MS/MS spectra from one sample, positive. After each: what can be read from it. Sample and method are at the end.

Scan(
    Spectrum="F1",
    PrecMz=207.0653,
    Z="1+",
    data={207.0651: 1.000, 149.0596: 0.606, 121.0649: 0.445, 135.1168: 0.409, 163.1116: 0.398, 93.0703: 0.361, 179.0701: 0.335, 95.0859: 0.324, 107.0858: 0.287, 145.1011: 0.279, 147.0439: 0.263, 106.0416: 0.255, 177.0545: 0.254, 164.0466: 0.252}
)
The ion is C11H11O4+. (p = 0.98). Retention time: 205 s.
Fragment ions: 93.0703 = C7H9+; 106.0416 = C7H6O+•; 107.0858 = C8H11+ loss of C3O4; 121.0649 = C8H9O+ loss of C3H2O3; 147.0439 = C9H7O2+ loss of C2H4O2; 149.0596 = C9H9O2+ loss of C2H2O2; 164.0466 = C9H8O3+•; 177.0545 = C10H9O3+ loss of CH2O; 179.0701 = C10H11O3+ loss of CO; 207.0651 = C11H11O4+ (precursor)

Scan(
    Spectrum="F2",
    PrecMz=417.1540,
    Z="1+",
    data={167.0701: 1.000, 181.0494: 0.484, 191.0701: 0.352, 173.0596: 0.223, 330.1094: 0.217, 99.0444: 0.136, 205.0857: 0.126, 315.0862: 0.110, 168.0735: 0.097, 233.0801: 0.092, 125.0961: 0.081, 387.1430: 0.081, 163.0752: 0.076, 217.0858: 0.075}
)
The ion is C22H25O8+. (p = 0.96). Retention time: 207 s.
Fragment ions: 99.0444 = C5H7O2+; 163.0752 = C10H11O2+; 167.0701 = C9H11O3+; 173.0596 = C11H9O2+; 181.0494 = C9H9O4+; 191.0701 = C11H11O3+; 205.0857 = C12H13O3+; 217.0858 = C13H13O3+; 233.0801 = C13H13O4+; 315.0862 = C17H15O6+; 330.1094 = C18H18O6+•; 387.1430 = C21H23O7+ loss of CH2O

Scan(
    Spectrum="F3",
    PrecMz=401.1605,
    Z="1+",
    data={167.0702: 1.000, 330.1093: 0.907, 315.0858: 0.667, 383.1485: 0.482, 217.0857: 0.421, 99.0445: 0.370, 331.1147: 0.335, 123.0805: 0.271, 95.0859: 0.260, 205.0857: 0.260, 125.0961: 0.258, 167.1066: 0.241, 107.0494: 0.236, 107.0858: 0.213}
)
C22H26O8, seen as [M+H-H2O]+; assigned to syringaresinol, COc1cc(C2OCC3C(c4cc(OC)c(O)c(OC)c4)OCC23)cc(OC)c1O. (p = 0.92). Retention time: 209 s.
Fragment ions: 95.0859 = C7H11+; 99.0445 = C5H7O2+; 107.0494 = C7H7O+; 107.0858 = C8H11+; 167.0702 = C9H11O3+; 167.1066 = C10H15O2+; 205.0857 = C12H13O3+; 217.0857 = C13H13O3+; 315.0858 = C17H15O6+ loss of C5H10O; 330.1093 = C18H18O6+•; 383.1485 = C22H23O6+ loss of H2O
Possible structures for C22H26O8 [M+H-H2O]+ (probability): syringaresinol, COc1cc(C2OCC3C(c4cc(OC)c(O)c(OC)c4)OCC23)cc(OC)c1O 0.92; none of these 0.08

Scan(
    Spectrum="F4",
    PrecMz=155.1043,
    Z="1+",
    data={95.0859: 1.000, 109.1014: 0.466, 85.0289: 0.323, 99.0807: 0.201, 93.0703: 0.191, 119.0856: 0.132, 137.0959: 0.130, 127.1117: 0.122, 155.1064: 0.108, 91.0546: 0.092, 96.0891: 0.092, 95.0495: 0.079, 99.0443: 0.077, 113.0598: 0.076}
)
The ion is C9H15O2+. (p = 0.92). Retention time: 209 s.
Fragment ions: 85.0289 = C4H5O2+ loss of C5H10; 91.0546 = C7H7+ loss of C2H8O2; 93.0703 = C7H9+ loss of C2H6O2; 95.0495 = C6H7O+ loss of C3H8O; 95.0859 = C7H11+ loss of C2H4O2; 99.0443 = C5H7O2+ loss of C4H8; 99.0807 = C6H11O+ loss of C3H4O; 109.1014 = C8H13+ loss of CH2O2; 113.0598 = C6H9O2+ loss of C3H6; 119.0856 = C9H11+ loss of 2 H2O; 127.1117 = C8H15O+ loss of CO; 137.0959 = C9H13O+ loss of H2O; 155.1064 = C9H15O2+ (precursor)

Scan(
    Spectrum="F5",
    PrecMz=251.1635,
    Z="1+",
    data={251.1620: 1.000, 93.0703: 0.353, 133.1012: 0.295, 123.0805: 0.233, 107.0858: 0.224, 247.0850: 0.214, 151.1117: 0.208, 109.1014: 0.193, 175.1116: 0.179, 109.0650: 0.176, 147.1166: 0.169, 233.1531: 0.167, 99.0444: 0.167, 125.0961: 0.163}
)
No confident match or formula. Retention time: 210 s.

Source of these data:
Source given for the study: drinking fountain
MS platform: Q Exactive
Preparation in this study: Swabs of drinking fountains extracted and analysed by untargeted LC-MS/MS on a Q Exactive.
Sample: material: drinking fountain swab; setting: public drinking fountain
Dataset: Wide MS Course Human Habitat Group 5
Accession: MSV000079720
